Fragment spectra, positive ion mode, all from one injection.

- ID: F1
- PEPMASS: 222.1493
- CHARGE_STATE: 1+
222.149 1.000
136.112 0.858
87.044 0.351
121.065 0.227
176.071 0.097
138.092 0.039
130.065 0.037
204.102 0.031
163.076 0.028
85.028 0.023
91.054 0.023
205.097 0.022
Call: Composition C13H20NO2+; not identified further. Retention 1.8 min.
Assigned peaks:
  87.044 C4H7O2+
  121.065 C8H9O+
  136.112 C9H14N+ (loss of C4H6O2)
  138.092 C8H12NO+ (loss of C5H8O)
  222.149 precursor

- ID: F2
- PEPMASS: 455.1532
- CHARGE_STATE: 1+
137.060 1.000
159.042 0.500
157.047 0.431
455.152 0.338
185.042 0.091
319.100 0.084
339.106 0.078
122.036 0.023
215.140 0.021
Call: C19H28NaO11+; most likely C19H28O11 as [M+Na]+. No structure assigned. Retention 1.7 min.
Assigned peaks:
  137.060 C8H9O2+
  157.047 C5H10NaO4+
  159.042 C8H8NaO2+
  185.042 C6H10NaO5+
  319.100 C11H20NaO9+
  339.106 C14H20NaO8+
  455.152 precursor

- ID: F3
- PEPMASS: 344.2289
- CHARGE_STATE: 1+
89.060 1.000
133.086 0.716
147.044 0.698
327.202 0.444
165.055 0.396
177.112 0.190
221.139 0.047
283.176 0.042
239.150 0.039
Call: C14H30O8, seen as [M+NH4]+; assigned to heptaethylene glycol, OCCOCCOCCOCCOCCOCCOCCO. Likely class: Organooxygen compounds. Retention 1.8 min.
Assigned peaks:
  89.060 C4H9O2+
  133.086 C6H13O3+
  147.044 C9H7O2+
  165.055 C9H9O3+
  177.112 C8H17O4+
  283.176 C12H27O7+ (loss of C2H7NO)
  327.202 C14H31O8+ (loss of NH3)
Structure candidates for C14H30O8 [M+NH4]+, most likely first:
  92% heptaethylene glycol, OCCOCCOCCOCCOCCOCCOCCO
  8% not listed

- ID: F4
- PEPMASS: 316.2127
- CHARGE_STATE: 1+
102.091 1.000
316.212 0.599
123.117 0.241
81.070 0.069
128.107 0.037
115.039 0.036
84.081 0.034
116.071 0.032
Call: C16H30NO5+; most likely C16H29NO5 as [M+H]+. No structure assigned. Likely class: Fatty Acyls. Retention 1.8 min.
Assigned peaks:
  81.070 C6H9+
  102.091 C5H12NO+
  123.117 C9H15+
  316.212 precursor
Structure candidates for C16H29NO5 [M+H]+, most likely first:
  11% COC(=O)CCC(=O)OCCN1C(C)(C)CC(O)CC1(C)C
  3% CC1(C)CC(OC(=O)CCCC(=O)O)CC(C)(C)N1CCO (in silico)
  3% COC(=O)CCC(=O)OC1CC(C)(C)N(CCO)C(C)(C)C1 (in silico)
  83% not listed

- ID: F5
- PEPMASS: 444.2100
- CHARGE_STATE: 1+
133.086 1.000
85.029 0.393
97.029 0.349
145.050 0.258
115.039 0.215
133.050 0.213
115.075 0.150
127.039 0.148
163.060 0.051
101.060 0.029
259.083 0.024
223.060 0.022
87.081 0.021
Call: C17H34NO12+; most likely C17H30O12 as [M+NH4]+. No structure assigned. Likely class: Fatty Acyls. Retention 1.6 min.
Assigned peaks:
  85.029 C4H5O2+
  97.029 C5H5O2+
  115.039 C5H7O3+
  115.075 C6H11O2+
  127.039 C6H7O3+
  133.050 C5H9O4+
  133.086 C6H13O3+
  145.050 C6H9O4+
  163.060 C6H11O5+

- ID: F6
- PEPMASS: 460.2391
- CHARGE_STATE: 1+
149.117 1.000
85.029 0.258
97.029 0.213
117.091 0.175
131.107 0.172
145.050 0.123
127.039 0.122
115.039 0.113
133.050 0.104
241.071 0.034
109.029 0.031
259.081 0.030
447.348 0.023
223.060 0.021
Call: C18H38NO12+; most likely C18H34O12 as [M+NH4]+. No structure assigned. Retention 1.6 min.
Assigned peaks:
  85.029 C4H5O2+
  97.029 C5H5O2+
  115.039 C5H7O3+
  117.091 C6H13O2+
  127.039 C6H7O3+
  131.107 C7H15O2+
  133.050 C5H9O4+
  145.050 C6H9O4+
  149.117 C7H17O3+

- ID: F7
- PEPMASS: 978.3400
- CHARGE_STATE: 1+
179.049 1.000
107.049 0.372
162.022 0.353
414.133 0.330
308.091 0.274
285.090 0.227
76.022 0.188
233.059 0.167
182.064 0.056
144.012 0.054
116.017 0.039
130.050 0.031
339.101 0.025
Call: Unassigned. Retention 1.6 min.

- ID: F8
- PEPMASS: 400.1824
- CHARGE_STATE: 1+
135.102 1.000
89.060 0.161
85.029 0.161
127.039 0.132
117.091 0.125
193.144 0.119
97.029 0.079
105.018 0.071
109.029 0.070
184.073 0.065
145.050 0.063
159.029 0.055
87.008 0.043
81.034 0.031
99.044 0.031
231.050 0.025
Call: C15H30NO11+; most likely C15H26O11 as [M+NH4]+. No structure assigned. Another ion of the same compound would help confirm this. Retention 1.7 min.
Assigned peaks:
  85.029 C4H5O2+
  87.008 C3H3O3+
  89.060 C4H9O2+
  97.029 C5H5O2+
  105.018 C3H5O4+
  109.029 C6H5O2+
  117.091 C6H13O2+
  127.039 C6H7O3+
  135.102 C6H15O3+
  145.050 C6H9O4+
  159.029 C6H7O5+
  193.144 C9H21O4+

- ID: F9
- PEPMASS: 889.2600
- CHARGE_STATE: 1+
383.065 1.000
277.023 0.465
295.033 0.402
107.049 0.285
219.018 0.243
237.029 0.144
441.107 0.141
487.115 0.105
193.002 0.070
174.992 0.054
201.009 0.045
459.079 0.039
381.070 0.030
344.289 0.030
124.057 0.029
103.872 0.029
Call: Unknown. Retention 1.6 min.

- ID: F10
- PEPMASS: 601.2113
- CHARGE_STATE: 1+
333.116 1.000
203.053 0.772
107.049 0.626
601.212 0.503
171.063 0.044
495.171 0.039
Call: C25H38NaO15+; most likely C25H38O15 as [M+Na]+. No structure assigned. Likely class: Organooxygen compounds. Retention 1.9 min.
Assigned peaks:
  107.049 C7H7O+
  171.063 C6H12NaO4+
  203.053 C6H12NaO6+
  333.116 C12H22NaO9+
  601.212 precursor
Structure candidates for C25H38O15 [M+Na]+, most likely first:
  11% CCC(C)(OC1OC(CO)C(O)C(O)C1O)C(O)C(=O)OCc1ccc(OC2OC(CO)C(O)C(O)C2O)cc1 (in silico)
  3% CCC(C)(O)C(OC1OC(CO)C(O)C(O)C1O)C(=O)OCc1ccc(OC2OC(CO)C(O)C(O)C2O)cc1 (in silico)
  86% not listed

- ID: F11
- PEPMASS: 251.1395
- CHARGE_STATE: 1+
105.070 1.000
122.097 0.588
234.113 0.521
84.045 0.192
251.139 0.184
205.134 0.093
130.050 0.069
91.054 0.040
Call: C13H19N2O3+; most likely C13H18N2O3 as [M+H]+. No structure assigned. Likely class: Carboxylic acids and derivatives. Retention 1.8 min.
Assigned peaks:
  84.045 C4H6NO+
  91.054 C7H7+
  105.070 C8H9+
  122.097 C8H12N+
  130.050 C5H8NO3+
  205.134 C12H17N2O+ (loss of CH2O2)
  234.113 C13H16NO3+ (loss of NH3)
  251.139 precursor
Structure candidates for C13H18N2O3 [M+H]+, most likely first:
  23% 2-amino-5-oxo-5-(2-phenylethylamino)pentanoic acid, NC(CCC(=O)NCCc1ccccc1)C(=O)O (in silico)
  77% not listed

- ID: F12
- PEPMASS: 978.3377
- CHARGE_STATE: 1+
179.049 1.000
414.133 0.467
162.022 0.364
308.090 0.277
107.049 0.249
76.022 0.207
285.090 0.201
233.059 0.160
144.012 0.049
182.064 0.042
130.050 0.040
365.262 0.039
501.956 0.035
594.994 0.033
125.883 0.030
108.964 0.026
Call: Not annotated. Retention 1.6 min.

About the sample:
Species: Cucumis melo
Mass spectrometer: Q Exactive
Preparation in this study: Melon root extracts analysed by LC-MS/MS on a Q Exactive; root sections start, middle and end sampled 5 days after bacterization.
This injection: material: root, middle section; treatment: uninoculated control; time: 5 days
Study: bacterized roots
